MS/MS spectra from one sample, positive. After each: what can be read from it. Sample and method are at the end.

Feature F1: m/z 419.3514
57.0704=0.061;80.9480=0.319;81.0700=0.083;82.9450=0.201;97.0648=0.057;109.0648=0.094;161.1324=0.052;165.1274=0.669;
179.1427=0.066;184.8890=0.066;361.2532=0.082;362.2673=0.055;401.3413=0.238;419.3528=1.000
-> Ion formula C27H47O3+; adduct and structure open. Retention 344 s.

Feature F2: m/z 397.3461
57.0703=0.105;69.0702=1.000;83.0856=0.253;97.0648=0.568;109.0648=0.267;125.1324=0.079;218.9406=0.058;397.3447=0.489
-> Ion formula C28H45O+; adduct and structure open. Class: Steroids and steroid derivatives. Retention 407 s.

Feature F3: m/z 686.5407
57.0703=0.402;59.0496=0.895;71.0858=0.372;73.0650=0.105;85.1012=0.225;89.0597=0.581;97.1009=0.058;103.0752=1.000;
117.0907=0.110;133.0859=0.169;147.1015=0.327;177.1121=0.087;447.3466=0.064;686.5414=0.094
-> Ion C35H76NO11+, likely [M+NH4]+ of C35H72O11; structure open. Class: Organooxygen compounds. Retention 341 s.
Possible structures for C35H72O11 [M+NH4]+ (probability): 0.19 CCCCCCCCCCCCCCOCCOCCOCCOCCOCCOCCOCCOCCOCCOCCOC (in silico); 0.05 CCCCCCCCCCCCCCCOCCOCCOCCOCCOCCOCCOCCOCCOCCOCCO; 0.76 not listed

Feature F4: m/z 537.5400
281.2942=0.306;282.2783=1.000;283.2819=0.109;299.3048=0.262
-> No annotation. Retention 427 s.

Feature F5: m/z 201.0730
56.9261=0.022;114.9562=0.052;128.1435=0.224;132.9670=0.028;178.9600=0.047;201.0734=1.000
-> Not annotated. Retention 381 s.

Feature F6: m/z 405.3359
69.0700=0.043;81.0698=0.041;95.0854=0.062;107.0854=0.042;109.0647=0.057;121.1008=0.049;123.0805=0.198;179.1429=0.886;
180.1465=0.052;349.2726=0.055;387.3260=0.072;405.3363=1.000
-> Ion formula C26H45O3+; adduct and structure open. Retention 363 s.

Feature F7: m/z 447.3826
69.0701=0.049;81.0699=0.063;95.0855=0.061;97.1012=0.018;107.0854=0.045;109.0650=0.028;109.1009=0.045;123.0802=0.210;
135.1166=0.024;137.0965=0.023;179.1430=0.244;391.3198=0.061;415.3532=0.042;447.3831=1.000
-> Ion formula C29H51O3+; adduct and structure open. Retention 378 s.

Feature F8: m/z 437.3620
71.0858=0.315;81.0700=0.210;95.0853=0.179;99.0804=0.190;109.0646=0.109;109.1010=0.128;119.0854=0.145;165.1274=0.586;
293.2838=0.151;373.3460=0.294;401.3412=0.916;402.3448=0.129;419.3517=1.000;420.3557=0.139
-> Ion formula C27H49O4+; adduct and structure open. Retention 343 s.

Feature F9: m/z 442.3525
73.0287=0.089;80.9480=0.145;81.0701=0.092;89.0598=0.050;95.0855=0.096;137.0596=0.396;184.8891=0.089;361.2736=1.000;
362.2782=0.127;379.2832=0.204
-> Ion C25H48NO5+, likely [M+NH4]+ of C25H44O5; structure open. Retention 351 s.

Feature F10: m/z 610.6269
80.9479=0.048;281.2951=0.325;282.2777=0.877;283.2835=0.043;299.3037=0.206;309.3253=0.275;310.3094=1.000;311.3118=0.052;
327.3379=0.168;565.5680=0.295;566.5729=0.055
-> Unassigned. Retention 430 s.

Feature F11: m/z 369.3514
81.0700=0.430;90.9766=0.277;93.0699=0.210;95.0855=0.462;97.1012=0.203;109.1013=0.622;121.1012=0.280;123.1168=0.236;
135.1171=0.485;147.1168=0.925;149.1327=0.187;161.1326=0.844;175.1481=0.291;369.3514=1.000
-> Ion formula C27H45+; adduct and structure open. Class: Steroids and steroid derivatives. Retention 427 s.

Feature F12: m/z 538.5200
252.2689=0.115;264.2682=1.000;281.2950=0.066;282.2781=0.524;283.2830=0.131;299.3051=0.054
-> Head-group and chain ions give ceramide: Cer 18:1;O2/16:0, C34H67NO3, [M+H]+. Double-bond positions are not determined. Retention 443 s.

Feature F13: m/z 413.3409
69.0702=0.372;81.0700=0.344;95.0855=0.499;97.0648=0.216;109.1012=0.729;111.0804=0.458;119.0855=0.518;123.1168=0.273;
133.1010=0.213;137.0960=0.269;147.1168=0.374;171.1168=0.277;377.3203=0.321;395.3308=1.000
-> Ion C28H45O2+, likely [M+H]+ of C28H44O2; structure open. Retention 341 s.

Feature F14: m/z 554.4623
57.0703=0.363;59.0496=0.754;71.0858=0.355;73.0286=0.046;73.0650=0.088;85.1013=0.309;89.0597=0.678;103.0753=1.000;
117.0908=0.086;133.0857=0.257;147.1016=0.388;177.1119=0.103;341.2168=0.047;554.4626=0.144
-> Ion C29H64NO8+, likely [M+NH4]+ of C29H60O8; structure open. Class: Organooxygen compounds. Retention 346 s.
Possible structures for C29H60O8 [M+NH4]+ (probability): 0.19 CCCCCCCCCCCCCCOCCOCCOCCOCCOCCOCCOCCOC (in silico); 0.04 CCCCCCCCCCCCCCOCC(C)OCCOCCOCCOCCOCCOCCO; 0.77 not listed

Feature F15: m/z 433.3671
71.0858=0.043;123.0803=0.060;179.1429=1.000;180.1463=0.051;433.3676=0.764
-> Tentative composition C28H49O3+. Retention 352 s.

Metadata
Source given for the study: environmental samples
MS platform: Q Exactive
Preparation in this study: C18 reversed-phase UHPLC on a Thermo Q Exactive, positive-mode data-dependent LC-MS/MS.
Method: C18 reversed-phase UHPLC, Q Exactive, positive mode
Study: EMP 500 Metabolomics
Tags: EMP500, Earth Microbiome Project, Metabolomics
